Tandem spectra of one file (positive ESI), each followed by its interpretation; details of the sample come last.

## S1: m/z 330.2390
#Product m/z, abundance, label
74.0971, 11, C4H12N+
86.0606, 74, C4H8NO+
100.1125, 100, C6H14N+
150.0914, 9, C9H12NO+
178.0868, 12, C10H12NO2+
200.1280, 10, C10H18NO3+
209.1652, 22, C12H21N2O+
227.1759, 14, C12H23N2O2+
312.2282, 11, C16H30N3O3+
330.2386, 86, C16H32N3O4+ precursor
What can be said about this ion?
C16H32N3O4+; most likely C16H31N3O4 as [M+H]+. No structure assigned. Class: Carboxylic acids and derivatives. (p = 0.98). Elutes at 85 s.
Possible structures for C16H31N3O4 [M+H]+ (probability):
  NCCCCCCNC(=O)CCCCC(=O)NCCCC(=O)O (in silico): 16%
  not listed: 84%

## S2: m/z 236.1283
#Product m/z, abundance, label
148.0758, 5, C9H10NO+
172.1122, 27, C12H14N+
174.1279, 9, C12H16N+
190.0865, 7, C11H12NO2+
190.1224, 11, C12H16NO+
200.1071, 53, C13H14NO+
218.0813, 8, 
218.1178, 64, C13H16NO2+
218.1553, 5, 
236.1289, 100, C13H18NO3+ precursor
What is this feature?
Ion formula C13H18NO3+; adduct and structure open. (p = 1.00). Elutes at 85 s.

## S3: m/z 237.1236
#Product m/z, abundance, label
136.0760, 13, C8H10NO+
147.0918, 6, C9H11N2+
154.0863, 10, C8H12NO2+
177.1028, 8, C10H13N2O+
201.1026, 6, C12H13N2O+
205.0973, 28, C11H13N2O2+
219.0792, 10, 
219.1128, 24, C12H15N2O2+
220.0974, 10, C12H14NO3+
237.1243, 100, C12H17N2O3+ precursor
Best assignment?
Ion formula C12H17N2O3+; adduct and structure open. (p = 0.98). Elutes at 91 s.

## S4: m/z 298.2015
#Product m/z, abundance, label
74.0971, 16, C4H12N+
83.0862, 18, C6H11+
88.0398, 12, C3H6NO2+
95.0859, 13, C7H11+
126.0553, 49, C6H8NO2+
137.0963, 15, C9H13O+
168.1024, 40, C9H14NO2+
186.1124, 63, C9H16NO3+
280.1902, 44, 
298.2018, 100, C16H28NO4+ precursor
Best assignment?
Ion formula C16H28NO4+; adduct and structure open. (p = 1.00). Elutes at 85 s.

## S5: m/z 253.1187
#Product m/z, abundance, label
120.0814, 7, C8H10N+
153.1003, 21, 
203.0818, 10, C11H11N2O2+
207.1131, 8, C11H15N2O2+
208.0975, 6, C11H14NO3+
217.0987, 13, C12H13N2O2+
221.0922, 17, C11H13N2O3+
235.1086, 33, C12H15N2O3+
235.1444, 9, 
253.1190, 100, C12H17N2O4+ precursor
Annotation?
Ion formula C12H17N2O4+; adduct and structure open. (p = 1.00). Elutes at 83 s.

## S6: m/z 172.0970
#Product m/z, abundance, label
55.0550, 9, C4H7+
57.0342, 14, C3H5O+
85.0655, 18, C5H9O+
96.0449, 100, C5H6NO+
98.0606, 17, C5H8NO+
112.0760, 10, C6H10NO+
113.0601, 88, C6H9O2+
148.9776, 20, 
154.0863, 27, C8H12NO2+
172.0973, 96, C8H14NO3+ precursor
Annotation?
Ion formula C8H14NO3+; adduct and structure open. (p = 0.99). Elutes at 82 s.

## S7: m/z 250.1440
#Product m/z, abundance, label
124.0758, 8, C7H10NO+
126.0553, 3, C6H8NO2+
140.0712, 3, C7H10NO2+
176.1077, 3, C11H14NO+
190.1220, 4, 
204.1027, 3, C12H14NO2+
206.1179, 3, C12H16NO2+
232.0948, 6, 
232.1341, 5, C14H18NO2+
250.1441, 100, C14H20NO3+ precursor
What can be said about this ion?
Ion formula C14H20NO3+; adduct and structure open. (p = 0.98). Elutes at 83 s.

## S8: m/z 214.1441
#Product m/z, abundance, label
111.1045, 7, 
119.0859, 26, C9H11+
133.1015, 12, C10H13+
136.1125, 33, C9H14N+
141.0004, 11, 
142.0866, 11, C7H12NO2+
154.1230, 16, C9H16NO+
158.0272, 6, 
196.1335, 23, C11H18NO2+
214.1438, 100, C11H20NO3+ precursor
Annotation?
Ion formula C11H20NO3+; adduct and structure open. (p = 1.00). Elutes at 82 s.

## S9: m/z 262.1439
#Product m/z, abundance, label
86.0606, 2, C4H8NO+
153.0547, 2, C8H9O3+
202.0866, 2, C12H12NO2+
216.1021, 2, C13H14NO2+
216.1399, 2, C14H18NO+
218.1190, 2, C13H16NO2+
220.1173, 2, 
244.0975, 3, 
244.1341, 5, C15H18NO2+
262.1442, 100, C15H20NO3+ precursor
What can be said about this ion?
Ion formula C15H20NO3+; adduct and structure open. (p = 0.96). Elutes at 88 s.

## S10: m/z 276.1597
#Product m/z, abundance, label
110.0602, 1, C6H8NO+
127.0754, 2, C7H11O2+
131.0871, 2, 
138.0546, 2, C7H8NO2+
152.0707, 2, C8H10NO2+
216.1392, 2, C14H18NO+
220.2571, 2, 
230.1179, 2, C14H16NO2+
258.1496, 3, C16H20NO2+
276.1597, 100, C16H22NO3+ precursor
What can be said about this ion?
Ion formula C16H22NO3+; adduct and structure open. (p = 0.98). Elutes at 87 s.

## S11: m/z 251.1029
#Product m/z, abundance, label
88.0396, 10, C3H6NO2+
146.0603, 41, C9H8NO+
162.0911, 7, C10H12NO+
190.0858, 5, 
205.1006, 12, 
215.1185, 12, 
233.0547, 9, 
233.0928, 37, C12H13N2O3+
233.1287, 24, 
251.1030, 100, C12H15N2O4+ precursor
Annotation?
Ion formula C12H15N2O4+; adduct and structure open. (p = 0.98). Elutes at 85 s.

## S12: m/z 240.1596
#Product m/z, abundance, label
126.0914, 3, C7H12NO+
142.0865, 7, C7H12NO2+
182.1540, 3, C11H20NO+
194.0818, 5, 
204.1376, 10, 
218.7913, 6, 
222.0758, 6, 
222.1136, 4, 
222.1496, 13, C13H20NO2+
240.1597, 100, C13H22NO3+ precursor
Identity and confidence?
Ion formula C13H22NO3+; adduct and structure open. (p = 0.98). Elutes at 84 s.

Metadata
Source given for the study: environmental samples
Mass spectrometer: Q Exactive HF
Preparation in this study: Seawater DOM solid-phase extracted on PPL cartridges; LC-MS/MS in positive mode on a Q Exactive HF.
Sample: extract: PPL solid-phase extraction; setting: incubation experiment E3; material: seawater dissolved organic matter; method: LC-MS/MS positive mode, Q Exactive HF
Title: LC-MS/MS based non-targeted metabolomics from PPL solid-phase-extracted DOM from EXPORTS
